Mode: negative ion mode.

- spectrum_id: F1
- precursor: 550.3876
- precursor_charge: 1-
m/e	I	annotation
550.388	1000	precursor
353.343	683	C23H45O2- loss of C5H12NO5P
196.037	104	C5H11NO5P-
145.193	47
87.904	42
237.120	38
Result: Fragments are those of a lysophosphatidylethanolamine. Mass fits LPE 23:0, C28H58NO7P, as [M-H]-. Retention time: 9.3 min. Energy setting: 21.5.

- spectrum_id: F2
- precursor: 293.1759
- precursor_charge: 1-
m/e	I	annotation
236.105	1000	C13H16O4-•
221.154	460	C14H21O2- loss of C3H4O2
293.178	399	precursor
71.012	127
115.107	93
98.858	91
145.099	89
51.954	83
Result: Ion C17H25O4-, likely [M-H]- of C17H26O4; structure open. Retention time: 9.2 min. Energy setting: 21.5.
Possible structures for C17H26O4 [M-H]- (probability): CC(C)(C)C1=CC(O)(CCC(=O)O)C=C(C(C)(C)C)C1=O, p=0.36 | CCOC(=O)C1=CC(O)(C(C)(C)C)C(=O)C(C(C)(C)C)=C1, p=0.04 | (3,5-ditert-butyl-4-hydroxyphenyl) 3-hydroxypropanoate, CC(C)(C)c1cc(OC(=O)CCO)cc(C(C)(C)C)c1O, p=0.04 | something else, p=0.56

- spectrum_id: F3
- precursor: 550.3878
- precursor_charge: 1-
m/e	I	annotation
550.388	1000	precursor
353.342	671	C23H45O2- loss of C5H12NO5P
196.038	47	C5H11NO5P-
172.202	37
471.137	35
316.677	32
182.229	29
187.144	28
Result: [M-H]- of LPE 23:0, C28H58NO7P (rule-based lipid annotation). Retention time: 9.8 min. Energy setting: 21.5.

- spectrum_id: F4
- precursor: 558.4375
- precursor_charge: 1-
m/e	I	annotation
199.170	1000	C12H23O2-
227.201	488	C14H27O2-
71.082	145
59.086	35
145.884	29
197.830	26
259.150	25
Result: Best ion formula, uncertain: C31H60NO7-. Retention time: 9.4 min. Energy setting: 21.5.

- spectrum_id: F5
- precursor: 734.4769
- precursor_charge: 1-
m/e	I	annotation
277.217	1000	C18H29O2-
734.477	377	precursor
279.233	260	C18H31O2-
275.202	195	C18H27O2-
474.262	57	C23H41NO7P-
596.071	16
333.663	16
277.240	16
140.010	16
344.395	16
Result: Ion C41H69NO8P-, likely [M-H]- of C41H70NO8P; structure open. Retention time: 9.6 min. Energy setting: 21.5.

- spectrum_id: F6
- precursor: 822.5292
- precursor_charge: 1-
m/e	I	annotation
277.217	1000	C18H29O2-
762.508	729	C43H73NO8P- loss of C2H4O2
69.090	119
502.294	60	C25H45NO7P-
484.283	21
Result: PC 18:3_18:3, C44H76NO8P, [M+HCOO]-; phosphatidylcholine by its class-specific fragments. Retention time: 9.6 min. Energy setting: 21.5.

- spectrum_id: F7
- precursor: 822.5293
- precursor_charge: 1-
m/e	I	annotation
762.509	1000	C43H73NO8P- loss of C2H4O2
275.202	605	C18H27O2-
69.091	589
279.233	514	C18H31O2-
69.087	357
277.217	245	C18H29O2-
504.314	54
232.189	44
313.872	42
386.968	42
Result: [M+HCOO]- of PC 36:6, C44H76NO8P (rule-based lipid annotation). Retention time: 9.3 min. Energy setting: 21.5.

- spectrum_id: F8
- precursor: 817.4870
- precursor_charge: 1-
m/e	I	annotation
817.488	1000	precursor
377.212	64	C25H29O3-
241.012	59	C6H10O8P-
241.216	52	C15H29O2-
539.262	36	C24H44O11P-
277.217	29	C18H29O2-
111.010	20
Result: Head-group and chain ions give phosphatidylinositol: PI 15:0_18:3, C42H75O13P, [M-H]-. Double-bond positions are not determined. Retention time: 9.8 min. Energy setting: 21.5.

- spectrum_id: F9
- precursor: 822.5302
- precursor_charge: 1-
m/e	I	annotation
277.217	1000	C18H29O2-
762.510	731
502.293	61	C25H45NO7P-
457.748	54
73.952	49
60.998	46
Result: Level 3: PC 18:3_18:3 | C44H76NO8P | [M+HCOO]-. Retention time: 9.8 min. Energy setting: 21.5.

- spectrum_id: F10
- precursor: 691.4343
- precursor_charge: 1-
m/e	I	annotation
413.209	1000	C21H34O6P-
277.217	999	C18H29O2-
691.437	491	precursor
152.995	347	C3H6O5P-
431.220	307	C21H36O7P-
78.957	188
112.984	102
132.066	63
95.856	56
120.120	50
Result: [M-H]- of PA 18:3_18:3, C39H65O8P (rule-based lipid annotation). Retention time: 9.8 min. Energy setting: 21.5.

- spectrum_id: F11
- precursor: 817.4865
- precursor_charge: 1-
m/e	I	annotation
817.488	1000	precursor
377.210	63	C18H34O6P-
277.217	54	C18H29O2-
241.011	52	C6H10O8P-
539.263	33	C24H44O11P-
653.015	32
306.993	27
611.059	26
241.218	24	C15H29O2-
547.730	24
Result: phosphatidylinositol; PI 15:0_18:3; C42H75O13P; [M-H]-. Retention time: 9.3 min. Energy setting: 21.5.

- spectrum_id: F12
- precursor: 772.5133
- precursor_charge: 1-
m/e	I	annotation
712.491	1000	C39H71NO8P- loss of C2H4O2
277.217	732	C18H29O2-
227.201	272	C14H27O2-
452.278	55	C21H43NO7P-
712.366	50
124.951	36
281.990	34
291.903	33
85.016	31
59.971	30
Result: Head-group and chain ions give phosphatidylcholine: PC 14:0_18:3, C40H74NO8P, [M+HCOO]-. Retention time: 9.8 min. Energy setting: 21.5.

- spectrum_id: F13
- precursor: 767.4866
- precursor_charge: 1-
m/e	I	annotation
767.487	1000	precursor
279.233	580	C18H31O2-
277.218	471	C18H29O2-
152.995	61	C3H6O5P-
554.096	48
413.211	38	C28H29O3-
142.948	36
301.147	35
Result: Lipid: PG 18:2_18:3 (C42H73O10P, [M-H]-). Double-bond positions are not determined. Retention time: 9.8 min. Energy setting: 21.5.

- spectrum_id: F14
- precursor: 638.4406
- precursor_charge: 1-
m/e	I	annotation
578.418	1000	C30H61NO7P- loss of C2H4O2
353.341	206	C23H45O2-
524.177	43
53.987	42
561.568	40
357.370	37
Result: Fragments are those of a lysophosphatidylcholine. Mass fits LPC 23:0, C31H64NO7P, as [M+HCOO]-. Retention time: 9.3 min. Energy setting: 21.5.

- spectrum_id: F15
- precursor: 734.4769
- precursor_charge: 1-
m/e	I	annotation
277.217	1000	C18H29O2-
734.477	207	precursor
474.262	59	C23H41NO7P-
456.251	18
140.011	12
Result: Ion C41H69NO8P-, likely [M-H]- of C41H70NO8P; structure open. Retention time: 10.0 min. Energy setting: 21.5.

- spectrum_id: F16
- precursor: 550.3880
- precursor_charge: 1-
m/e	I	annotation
550.387	1000	precursor
353.343	694	C23H45O2- loss of C5H12NO5P
196.038	44	C5H11NO5P-
166.090	42
364.079	39
307.143	38
110.144	35
Result: lysophosphatidylethanolamine; LPE 23:0; C28H58NO7P; [M-H]-. Retention time: 9.4 min. Energy setting: 21.5.

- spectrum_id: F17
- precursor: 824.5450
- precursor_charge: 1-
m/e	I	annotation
764.523	1000	C43H75NO8P- loss of C2H4O2
277.217	729	C18H29O2-
279.233	368	C18H31O2-
219.264	98
84.949	57
278.221	50
504.307	46
569.220	40
112.984	40
218.072	36
Result: Head-group and chain ions give phosphatidylcholine: PC 18:2_18:3, C44H78NO8P, [M+HCOO]-. Retention time: 10.0 min. Energy setting: 21.5.

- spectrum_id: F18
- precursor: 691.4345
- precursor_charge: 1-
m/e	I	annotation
277.217	1000	C18H29O2-
413.209	876	C21H34O6P-
152.995	378	C3H6O5P-
691.432	332	precursor
431.220	275	C21H36O7P-
78.958	115
515.030	83
322.204	64
457.305	60
127.953	59
Result: Fragments are those of a phosphatidic acid. Mass fits PA 18:3_18:3, C39H65O8P, as [M-H]-. Retention time: 9.6 min. Energy setting: 21.5.

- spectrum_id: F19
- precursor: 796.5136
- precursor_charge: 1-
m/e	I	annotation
736.490	1000	C41H71NO8P- loss of C2H4O2
277.217	680	C18H29O2-
251.201	669	C16H27O2-
279.233	133	C18H31O2-
550.889	77
444.272	72	C19H43NO8P-
297.961	64
Result: [M+HCOO]- of PC 16:2_18:3, C42H74NO8P (rule-based lipid annotation). Retention time: 9.0 min. Energy setting: 21.5.

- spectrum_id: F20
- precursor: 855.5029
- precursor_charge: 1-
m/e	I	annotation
855.502	1000	precursor
95.059	58
241.012	57	C6H10O8P-
575.262	46	C27H44O11P-
413.211	42	C28H29O3-
415.226	39	C21H36O6P-
279.233	35	C18H31O2-
277.218	32	C18H29O2-
219.103	27	C13H15O3-
219.084	26
Result: Level 3: PI 18:2_18:3 | C45H77O13P | [M-H]-. Double-bond positions are not determined. Retention time: 9.3 min. Energy setting: 21.5.

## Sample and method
Species: Solanum lycopersicum
Instrument: Thermo Q Exactive Plus Orbitrap
Study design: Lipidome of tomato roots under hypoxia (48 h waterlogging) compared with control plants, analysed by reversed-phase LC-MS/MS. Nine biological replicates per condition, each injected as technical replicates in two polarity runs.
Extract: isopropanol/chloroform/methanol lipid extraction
Strain: Moneymaker
Method: C30 reversed phase, negative mode
Treatment: control (no waterlogging)
Material: roots
Study: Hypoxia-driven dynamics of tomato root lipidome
